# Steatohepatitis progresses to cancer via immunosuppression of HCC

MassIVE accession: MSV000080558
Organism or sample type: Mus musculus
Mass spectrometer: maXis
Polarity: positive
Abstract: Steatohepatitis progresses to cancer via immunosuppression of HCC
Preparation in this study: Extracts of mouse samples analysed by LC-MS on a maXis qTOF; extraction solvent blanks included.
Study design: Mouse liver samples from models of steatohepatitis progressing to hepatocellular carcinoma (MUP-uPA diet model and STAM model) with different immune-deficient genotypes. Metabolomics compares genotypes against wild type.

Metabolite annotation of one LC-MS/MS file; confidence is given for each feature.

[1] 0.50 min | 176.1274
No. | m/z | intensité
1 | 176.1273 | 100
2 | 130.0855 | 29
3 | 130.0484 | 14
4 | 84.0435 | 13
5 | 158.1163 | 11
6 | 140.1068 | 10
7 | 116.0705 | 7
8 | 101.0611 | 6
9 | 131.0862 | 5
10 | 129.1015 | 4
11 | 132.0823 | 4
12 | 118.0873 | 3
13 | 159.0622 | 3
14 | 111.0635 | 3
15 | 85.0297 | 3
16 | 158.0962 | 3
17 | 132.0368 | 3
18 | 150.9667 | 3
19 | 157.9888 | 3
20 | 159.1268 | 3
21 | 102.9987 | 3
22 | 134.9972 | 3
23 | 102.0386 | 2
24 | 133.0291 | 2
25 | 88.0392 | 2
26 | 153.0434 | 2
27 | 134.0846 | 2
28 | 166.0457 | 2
Ion C8H18NO3+, likely [M+H]+ of C8H17NO3; structure open. Estimated probability 0.92.
Fragment ions: 176.1273 = precursor; 158.1163 = C8H16NO2+ (loss of H2O); 140.1068 = C8H14NO+ (loss of 2 H2O); 130.0855 = C6H12NO2+ (loss of C2H6O); 116.0705 = C5H10NO2+ (loss of C3H8O); 88.0392 = C3H6NO2+ (loss of C5H12O); 84.0435 = C4H6NO+ (loss of C4H12O2)

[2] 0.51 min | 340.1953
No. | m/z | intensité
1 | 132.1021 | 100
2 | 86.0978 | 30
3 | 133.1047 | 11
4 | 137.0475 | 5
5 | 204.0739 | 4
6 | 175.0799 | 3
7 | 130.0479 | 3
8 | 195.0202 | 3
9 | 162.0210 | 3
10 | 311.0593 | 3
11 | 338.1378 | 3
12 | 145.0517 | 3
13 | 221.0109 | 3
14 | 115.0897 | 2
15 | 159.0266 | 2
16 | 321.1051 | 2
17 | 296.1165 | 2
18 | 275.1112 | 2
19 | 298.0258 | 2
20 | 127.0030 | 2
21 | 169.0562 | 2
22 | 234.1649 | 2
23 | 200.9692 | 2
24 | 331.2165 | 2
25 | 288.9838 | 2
Unknown.

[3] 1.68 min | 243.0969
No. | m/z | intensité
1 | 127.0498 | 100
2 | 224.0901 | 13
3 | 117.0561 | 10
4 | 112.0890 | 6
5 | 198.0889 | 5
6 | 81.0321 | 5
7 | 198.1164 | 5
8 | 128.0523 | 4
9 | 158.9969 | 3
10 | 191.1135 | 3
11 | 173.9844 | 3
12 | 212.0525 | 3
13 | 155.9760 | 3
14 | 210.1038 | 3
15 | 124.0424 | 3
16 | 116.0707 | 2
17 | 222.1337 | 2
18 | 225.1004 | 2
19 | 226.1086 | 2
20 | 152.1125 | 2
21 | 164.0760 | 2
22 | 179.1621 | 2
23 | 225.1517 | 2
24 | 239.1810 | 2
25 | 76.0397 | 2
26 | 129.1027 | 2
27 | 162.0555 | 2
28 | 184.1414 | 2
Ion C10H15N2O5+, likely [M+H]+ of C10H14N2O5; structure open. Estimated probability 0.90.
Structure candidates for C10H14N2O5 [M+H]+, most likely first: Thymidine, Cc1cn(C2CC(O)C(CO)O2)c(=O)[nH]c1=O (0.25); Cc1cn(C2OCC(CO)C2O)c(=O)[nH]c1=O (0.03); 5-Methyl-3-deoxyuridine, Cc1cn(C2OC(CO)CC2O)c(=O)[nH]c1=O (0.03); something else (0.69)
Fragment ions: 127.0498 = C5H7N2O2+

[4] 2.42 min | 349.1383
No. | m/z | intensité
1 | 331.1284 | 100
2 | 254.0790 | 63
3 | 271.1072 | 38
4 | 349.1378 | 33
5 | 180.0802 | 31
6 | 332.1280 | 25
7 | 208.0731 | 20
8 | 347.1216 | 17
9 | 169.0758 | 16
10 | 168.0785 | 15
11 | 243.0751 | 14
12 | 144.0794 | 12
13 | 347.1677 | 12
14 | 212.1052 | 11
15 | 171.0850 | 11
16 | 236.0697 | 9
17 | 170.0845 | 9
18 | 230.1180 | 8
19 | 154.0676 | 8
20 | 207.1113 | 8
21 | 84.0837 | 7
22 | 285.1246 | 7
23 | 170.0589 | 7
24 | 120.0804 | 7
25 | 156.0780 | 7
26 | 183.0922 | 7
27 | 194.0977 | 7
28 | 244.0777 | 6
Ion C17H21N2O6+, likely [M+H]+ of C17H20N2O6; structure open. Estimated probability 0.85.
Fragment ions: 349.1378 = precursor; 331.1284 = C17H19N2O5+ (loss of H2O); 285.1246 = C16H17N2O3+ (loss of CH2O2 + H2O); 271.1072 = C15H15N2O3+ (loss of C2H6O3); 254.0790 = C15H12NO3+ (loss of C2H9NO3); 243.0751 = C13H11N2O3+; 236.0697 = C15H10NO2+; 230.1180 = C14H16NO2+; 212.1052 = C14H14NO+; 208.0731 = C11H12O4+•; 207.1113 = C11H15N2O2+; 183.0922 = C12H11N2+; 180.0802 = C13H10N+; 170.0589 = C11H8NO+; 169.0758 = C11H9N2+; 168.0785 = C9H12O3+•; 144.0794 = C10H10N+; 120.0804 = C8H10N+

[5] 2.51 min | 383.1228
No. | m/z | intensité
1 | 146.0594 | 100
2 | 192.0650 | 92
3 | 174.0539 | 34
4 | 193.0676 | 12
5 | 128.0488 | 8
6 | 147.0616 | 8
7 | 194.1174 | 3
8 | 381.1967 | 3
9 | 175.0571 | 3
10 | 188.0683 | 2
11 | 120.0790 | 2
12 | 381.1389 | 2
Composition C20H19N2O6+; not identified further. Estimated probability 0.94.
Fragment ions: 192.0650 = C10H10NO3+; 174.0539 = C10H8NO2+; 146.0594 = C9H8NO+; 128.0488 = C9H6N+

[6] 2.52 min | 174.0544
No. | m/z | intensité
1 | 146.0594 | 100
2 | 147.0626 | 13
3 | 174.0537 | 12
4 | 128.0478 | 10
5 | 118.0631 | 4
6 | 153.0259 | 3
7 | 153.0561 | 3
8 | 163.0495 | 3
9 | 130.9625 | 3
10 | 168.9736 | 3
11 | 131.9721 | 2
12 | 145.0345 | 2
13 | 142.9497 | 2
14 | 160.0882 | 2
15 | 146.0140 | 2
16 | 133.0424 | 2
Ion C10H8NO2+, likely [M+H]+ of C10H7NO2; structure open. Estimated probability 0.95.
Fragment ions: 174.0537 = precursor; 146.0594 = C9H8NO+ (loss of CO)

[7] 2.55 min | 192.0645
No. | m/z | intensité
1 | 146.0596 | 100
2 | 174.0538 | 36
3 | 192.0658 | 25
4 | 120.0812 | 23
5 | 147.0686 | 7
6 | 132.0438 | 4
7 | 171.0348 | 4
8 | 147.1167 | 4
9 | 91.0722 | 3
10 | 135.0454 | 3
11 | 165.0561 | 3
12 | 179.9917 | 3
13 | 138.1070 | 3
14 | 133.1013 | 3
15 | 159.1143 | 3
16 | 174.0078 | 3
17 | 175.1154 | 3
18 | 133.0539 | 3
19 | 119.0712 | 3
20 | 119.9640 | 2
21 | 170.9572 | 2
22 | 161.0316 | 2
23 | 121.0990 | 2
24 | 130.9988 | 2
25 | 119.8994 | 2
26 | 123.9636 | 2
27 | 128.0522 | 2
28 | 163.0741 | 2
Ion C10H10NO3+, likely [M+H]+ of C10H9NO3; structure open. Estimated probability 0.95.
Structure candidates for C10H9NO3 [M+H]+, most likely first: (2-oxo-2,3-dihydro-1H-indol-3-yl)acetic acid, O=C(O)CC1C(O)=Nc2ccccc21 (0.37); something else (0.63)
Fragment ions: 192.0658 = precursor; 174.0538 = C10H8NO2+ (loss of H2O); 146.0596 = C9H8NO+ (loss of CH2O2); 132.0438 = C8H6NO+ (loss of C2H4O2); 120.0812 = C8H10N+ (loss of C2O3)

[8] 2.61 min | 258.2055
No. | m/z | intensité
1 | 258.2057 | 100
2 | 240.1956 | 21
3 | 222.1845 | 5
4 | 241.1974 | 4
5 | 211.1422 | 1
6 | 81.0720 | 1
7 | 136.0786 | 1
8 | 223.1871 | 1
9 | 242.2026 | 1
Ion C14H28NO3+, likely [M+H]+ of C14H27NO3; structure open. Estimated probability 0.94.
Structure candidates for C14H27NO3 [M+H]+, most likely first: CC1NC(CCCCCCCC(=O)O)CCC1O (0.21); something else (0.79)
Fragment ions: 258.2057 = precursor; 240.1956 = C14H26NO2+ (loss of H2O); 222.1845 = C14H24NO+ (loss of 2 H2O)

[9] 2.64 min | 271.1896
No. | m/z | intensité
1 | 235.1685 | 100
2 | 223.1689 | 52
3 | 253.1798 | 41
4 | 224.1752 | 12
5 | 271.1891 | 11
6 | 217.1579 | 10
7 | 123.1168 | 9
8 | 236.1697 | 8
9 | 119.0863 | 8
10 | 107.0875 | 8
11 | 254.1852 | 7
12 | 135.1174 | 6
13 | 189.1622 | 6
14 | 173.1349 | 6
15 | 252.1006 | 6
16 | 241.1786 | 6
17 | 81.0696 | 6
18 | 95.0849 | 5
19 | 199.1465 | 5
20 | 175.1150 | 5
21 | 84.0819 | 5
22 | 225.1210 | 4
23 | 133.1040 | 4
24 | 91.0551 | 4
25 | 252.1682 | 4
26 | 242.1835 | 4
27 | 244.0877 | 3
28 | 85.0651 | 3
Ion C15H27O4+, likely [M+H]+ of C15H26O4; structure open. Estimated probability 0.80.
Fragment ions: 271.1891 = precursor; 253.1798 = C15H25O3+ (loss of H2O); 241.1786 = C14H25O3+ (loss of CH2O); 235.1685 = C15H23O2+ (loss of 2 H2O); 223.1689 = C14H23O2+ (loss of CH4O2); 217.1579 = C15H21O+ (loss of 3 H2O); 199.1465 = C15H19+ (loss of H8O4); 189.1622 = C14H21+ (loss of CH6O4); 135.1174 = C10H15+; 123.1168 = C9H15+; 119.0863 = C9H11+; 95.0849 = C7H11+; 81.0696 = C6H9+

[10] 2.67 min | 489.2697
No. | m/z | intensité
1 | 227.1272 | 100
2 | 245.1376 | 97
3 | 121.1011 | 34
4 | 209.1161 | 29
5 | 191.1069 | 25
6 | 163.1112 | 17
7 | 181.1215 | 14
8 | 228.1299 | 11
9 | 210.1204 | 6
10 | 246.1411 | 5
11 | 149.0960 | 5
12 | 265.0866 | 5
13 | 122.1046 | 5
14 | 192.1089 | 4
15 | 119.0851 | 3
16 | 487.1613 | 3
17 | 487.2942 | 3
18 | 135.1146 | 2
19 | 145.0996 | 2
Composition C24H41O10+; not identified further. Estimated probability 1.00.
Fragment ions: 265.0866 = C17H13O3+; 245.1376 = C12H21O5+; 227.1272 = C12H19O4+; 209.1161 = C12H17O3+; 191.1069 = C12H15O2+; 181.1215 = C11H17O2+; 163.1112 = C11H15O+; 149.0960 = C10H13O+; 121.1011 = C9H13+

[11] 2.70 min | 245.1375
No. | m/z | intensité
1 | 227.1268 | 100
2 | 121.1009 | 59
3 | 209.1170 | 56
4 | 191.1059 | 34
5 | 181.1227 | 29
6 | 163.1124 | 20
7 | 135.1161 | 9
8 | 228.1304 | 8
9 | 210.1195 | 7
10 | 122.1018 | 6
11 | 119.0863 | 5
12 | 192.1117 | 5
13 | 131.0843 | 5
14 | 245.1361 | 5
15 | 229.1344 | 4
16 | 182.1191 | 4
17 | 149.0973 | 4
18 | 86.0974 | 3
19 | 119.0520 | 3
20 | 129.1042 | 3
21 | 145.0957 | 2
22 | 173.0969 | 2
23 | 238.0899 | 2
Composition C12H21O5+; not identified further. Estimated probability 1.00.
Fragment ions: 245.1361 = precursor; 227.1268 = C12H19O4+ (loss of H2O); 209.1170 = C12H17O3+ (loss of 2 H2O); 191.1059 = C12H15O2+ (loss of 3 H2O); 181.1227 = C11H17O2+ (loss of CH2O2 + H2O); 163.1124 = C11H15O+ (loss of CH6O4); 135.1161 = C10H15+; 131.0843 = C10H11+; 121.1009 = C9H13+; 119.0863 = C9H11+

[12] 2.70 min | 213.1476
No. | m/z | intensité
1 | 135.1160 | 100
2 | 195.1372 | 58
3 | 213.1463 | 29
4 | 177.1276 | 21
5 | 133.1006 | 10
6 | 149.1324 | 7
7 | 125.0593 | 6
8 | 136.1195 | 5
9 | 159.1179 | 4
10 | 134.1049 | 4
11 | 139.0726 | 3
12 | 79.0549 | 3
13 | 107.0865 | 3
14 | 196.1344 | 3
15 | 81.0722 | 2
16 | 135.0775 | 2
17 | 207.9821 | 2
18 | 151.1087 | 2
Ion C12H21O3+, likely [M+H]+ of C12H20O3; structure open. Estimated probability 0.94.
Structure candidates for C12H20O3 [M+H]+, most likely first: cucurbic acid, CCC=CCC1C(O)CCC1CC(=O)O (0.49); CCC=CCC1CCC(O)C1CC(=O)O (0.04); CCCCCC12OC(=O)CC1CCC2O (0.03); something else (0.44)
Fragment ions: 213.1463 = precursor; 195.1372 = C12H19O2+ (loss of H2O); 177.1276 = C12H17O+ (loss of 2 H2O); 149.1324 = C11H17+ (loss of CH2O2 + H2O); 135.1160 = C10H15+ (loss of C2H6O3); 133.1006 = C10H13+ (loss of C2H8O3); 125.0593 = C7H9O2+ (loss of C5H12O)

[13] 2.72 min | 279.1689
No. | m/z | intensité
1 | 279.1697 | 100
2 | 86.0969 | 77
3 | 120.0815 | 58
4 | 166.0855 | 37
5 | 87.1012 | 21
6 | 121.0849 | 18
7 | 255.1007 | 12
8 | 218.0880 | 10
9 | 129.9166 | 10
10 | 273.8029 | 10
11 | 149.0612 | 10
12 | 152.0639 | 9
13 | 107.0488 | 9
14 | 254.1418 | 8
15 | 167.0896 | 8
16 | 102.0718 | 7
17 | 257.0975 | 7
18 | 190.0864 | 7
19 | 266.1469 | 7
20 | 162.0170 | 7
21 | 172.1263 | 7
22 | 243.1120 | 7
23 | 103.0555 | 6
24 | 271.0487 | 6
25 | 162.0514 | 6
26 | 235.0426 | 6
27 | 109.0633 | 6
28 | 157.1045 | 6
Ion C15H23N2O3+, likely [M+H]+ of C15H22N2O3; structure open. Class: Carboxylic acids and derivatives. Estimated probability 0.93.
Structure candidates for C15H22N2O3 [M+H]+, most likely first: H-Leu-Phe-OH, CC(C)CC(N)C(=O)NC(Cc1ccccc1)C(=O)O (0.15); H-Ile-Phe, CCC(C)C(N)C(=O)NC(Cc1ccccc1)C(=O)O (0.12); something else (0.73)
Fragment ions: 279.1697 = precursor; 190.0864 = C11H12NO2+ (loss of C4H11NO); 166.0855 = C9H12NO2+; 120.0815 = C8H10N+; 107.0488 = C7H7O+; 86.0969 = C5H12N+

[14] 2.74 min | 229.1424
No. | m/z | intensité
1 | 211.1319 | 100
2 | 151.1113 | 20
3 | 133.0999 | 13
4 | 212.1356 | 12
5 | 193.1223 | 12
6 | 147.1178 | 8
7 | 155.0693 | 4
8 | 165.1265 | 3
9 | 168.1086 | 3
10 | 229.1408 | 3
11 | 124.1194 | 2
Ion C12H21O4+, likely [M+H]+ of C12H20O4; structure open. Estimated probability 0.96.
Fragment ions: 229.1408 = precursor; 211.1319 = C12H19O3+ (loss of H2O); 193.1223 = C12H17O2+ (loss of 2 H2O); 155.0693 = C8H11O3+ (loss of C4H10O); 151.1113 = C10H15O+ (loss of C2H6O3); 133.0999 = C10H13+ (loss of C2H8O4)

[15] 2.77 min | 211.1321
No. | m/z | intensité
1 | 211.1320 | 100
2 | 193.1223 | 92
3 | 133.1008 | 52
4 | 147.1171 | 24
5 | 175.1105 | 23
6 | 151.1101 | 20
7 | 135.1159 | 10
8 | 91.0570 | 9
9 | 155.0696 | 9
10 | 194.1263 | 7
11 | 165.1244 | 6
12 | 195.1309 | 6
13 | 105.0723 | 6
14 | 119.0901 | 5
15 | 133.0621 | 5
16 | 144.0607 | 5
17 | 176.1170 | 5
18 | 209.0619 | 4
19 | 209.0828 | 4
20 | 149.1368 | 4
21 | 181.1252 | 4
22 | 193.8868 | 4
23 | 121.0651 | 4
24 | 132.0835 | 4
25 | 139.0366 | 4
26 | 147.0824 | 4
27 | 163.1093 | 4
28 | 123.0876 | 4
Composition C12H19O3+; not identified further. Estimated probability 1.00.
Structure candidates for C12H18O3 [M+H]+, most likely first: Jasmonic acid, CCC=CCC1C(=O)CCC1CC(=O)O (0.10); something else (0.90)
Fragment ions: 211.1320 = precursor; 193.1223 = C12H17O2+ (loss of H2O); 175.1105 = C12H15O+ (loss of 2 H2O); 155.0696 = C8H11O3+ (loss of C4H8); 147.1171 = C11H15+ (loss of CH2O2 + H2O); 135.1159 = C10H15+ (loss of C2H4O3); 133.1008 = C10H13+ (loss of C2H6O3); 121.0651 = C8H9O+ (loss of C4H10O2)

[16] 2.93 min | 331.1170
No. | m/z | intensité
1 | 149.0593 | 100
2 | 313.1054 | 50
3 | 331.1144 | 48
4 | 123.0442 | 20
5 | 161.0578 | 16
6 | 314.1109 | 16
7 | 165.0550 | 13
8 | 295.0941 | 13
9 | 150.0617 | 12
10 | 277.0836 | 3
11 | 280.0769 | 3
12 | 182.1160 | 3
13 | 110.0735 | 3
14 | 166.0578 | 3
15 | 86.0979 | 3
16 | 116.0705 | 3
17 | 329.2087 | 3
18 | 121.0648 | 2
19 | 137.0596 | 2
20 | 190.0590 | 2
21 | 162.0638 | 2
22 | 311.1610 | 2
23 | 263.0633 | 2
Ion C18H19O6+, likely [M+H]+ of C18H18O6; structure open. Class: Furanoid lignans. Estimated probability 0.96.
Structure candidates for C18H18O6 [M+H]+, most likely first: 3,4-bis[(3,4-dihydroxyphenyl)methyl]oxolan-2-one, O=C1OCC(Cc2ccc(O)c(O)c2)C1Cc1ccc(O)c(O)c1 (0.13); O=C1OCC(Cc2cc(O)cc(O)c2)C1Cc1cc(O)cc(O)c1 (in silico) (0.06); something else (0.81)
Fragment ions: 331.1144 = precursor; 313.1054 = C18H17O5+ (loss of H2O); 295.0941 = C18H15O4+ (loss of 2 H2O); 165.0550 = C9H9O3+; 149.0593 = C9H9O2+; 123.0442 = C7H7O2+

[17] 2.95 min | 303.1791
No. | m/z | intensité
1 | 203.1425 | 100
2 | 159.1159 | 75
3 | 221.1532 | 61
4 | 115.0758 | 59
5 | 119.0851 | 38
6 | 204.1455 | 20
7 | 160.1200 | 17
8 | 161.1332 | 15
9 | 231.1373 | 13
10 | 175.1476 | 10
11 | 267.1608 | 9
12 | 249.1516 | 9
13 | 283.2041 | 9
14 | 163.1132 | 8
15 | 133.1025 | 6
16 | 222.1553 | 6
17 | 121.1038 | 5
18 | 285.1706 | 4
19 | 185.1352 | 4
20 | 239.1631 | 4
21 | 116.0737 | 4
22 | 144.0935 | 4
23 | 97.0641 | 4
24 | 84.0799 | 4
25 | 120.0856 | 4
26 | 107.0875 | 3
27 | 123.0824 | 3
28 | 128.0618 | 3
Ion C15H27O6+, likely [M+H]+ of C15H26O6; structure open. Estimated probability 0.73.
Fragment ions: 285.1706 = C15H25O5+ (loss of H2O); 239.1631 = C14H23O3+ (loss of CH2O2 + H2O); 231.1373 = C15H19O2+ (loss of H8O4); 221.1532 = C14H21O2+ (loss of CH6O4); 203.1425 = C14H19O+; 175.1476 = C13H19+; 161.1332 = C12H17+; 159.1159 = C12H15+; 119.0851 = C9H11+; 115.0758 = C6H11O2+

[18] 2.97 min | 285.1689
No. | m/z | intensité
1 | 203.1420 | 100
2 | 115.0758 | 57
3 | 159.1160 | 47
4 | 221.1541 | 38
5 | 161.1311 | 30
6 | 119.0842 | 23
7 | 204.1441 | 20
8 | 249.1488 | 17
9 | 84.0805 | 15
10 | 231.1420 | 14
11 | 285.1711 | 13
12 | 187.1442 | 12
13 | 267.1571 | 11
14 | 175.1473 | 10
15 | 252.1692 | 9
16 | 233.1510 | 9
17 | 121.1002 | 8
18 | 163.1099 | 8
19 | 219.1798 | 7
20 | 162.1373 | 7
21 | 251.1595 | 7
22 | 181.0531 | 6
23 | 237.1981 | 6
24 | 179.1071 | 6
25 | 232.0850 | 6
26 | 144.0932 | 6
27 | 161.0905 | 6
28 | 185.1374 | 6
Precursor ion composition C15H25O5+; no structure assigned.
Fragment ions: 285.1711 = precursor; 267.1571 = C15H23O4+ (loss of H2O); 249.1488 = C15H21O3+ (loss of 2 H2O); 221.1541 = C14H21O2+ (loss of CH2O2 + H2O); 203.1420 = C14H19O+ (loss of CH6O4); 179.1071 = C11H15O2+; 175.1473 = C13H19+; 161.1311 = C12H17+; 159.1160 = C12H15+; 121.1002 = C9H13+; 119.0842 = C9H11+; 115.0758 = C6H11O2+

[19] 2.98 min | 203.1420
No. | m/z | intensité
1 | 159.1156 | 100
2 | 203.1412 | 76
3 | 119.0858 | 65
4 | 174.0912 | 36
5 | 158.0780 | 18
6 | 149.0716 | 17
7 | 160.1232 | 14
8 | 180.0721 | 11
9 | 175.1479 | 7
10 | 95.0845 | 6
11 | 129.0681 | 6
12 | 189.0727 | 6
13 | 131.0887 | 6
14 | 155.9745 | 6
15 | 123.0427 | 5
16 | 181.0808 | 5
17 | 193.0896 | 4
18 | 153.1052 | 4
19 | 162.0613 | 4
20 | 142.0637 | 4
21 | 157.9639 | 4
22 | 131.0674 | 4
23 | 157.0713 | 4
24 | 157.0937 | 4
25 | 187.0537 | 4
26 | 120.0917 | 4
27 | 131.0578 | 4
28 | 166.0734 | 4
Composition C14H19O+; not identified further. Estimated probability 0.99.
Fragment ions: 203.1412 = precursor; 175.1479 = C13H19+ (loss of CO); 160.1232 = C12H16+•; 159.1156 = C12H15+ (loss of C2H4O); 119.0858 = C9H11+ (loss of C5H8O); 95.0845 = C7H11+

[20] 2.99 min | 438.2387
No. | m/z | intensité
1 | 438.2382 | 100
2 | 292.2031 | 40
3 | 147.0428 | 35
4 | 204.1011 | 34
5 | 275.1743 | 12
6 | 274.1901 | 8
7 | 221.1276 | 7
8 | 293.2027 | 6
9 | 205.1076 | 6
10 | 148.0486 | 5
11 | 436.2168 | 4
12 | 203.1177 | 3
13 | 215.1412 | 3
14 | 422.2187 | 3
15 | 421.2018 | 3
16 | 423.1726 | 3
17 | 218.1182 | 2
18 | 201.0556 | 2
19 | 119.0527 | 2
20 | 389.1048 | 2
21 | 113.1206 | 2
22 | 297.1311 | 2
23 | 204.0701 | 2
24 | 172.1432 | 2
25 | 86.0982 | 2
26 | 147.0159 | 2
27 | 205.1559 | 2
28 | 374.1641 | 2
Tentative: Dicoumaroyl Spermidine (C25H31N3O4, [M+H]+), O=C(C=Cc1ccc(O)cc1)NCCCCNCCCNC(=O)C=Cc1ccc(O)cc1, or a close isomer.
Fragment ions: 438.2382 = precursor; 293.2027 = C20H25N2+; 275.1743 = C16H23N2O2+; 274.1901 = C16H24N3O+; 221.1276 = C12H17N2O2+; 204.1011 = C12H14NO2+; 203.1177 = C12H15N2O+; 172.1432 = C8H18N3O+
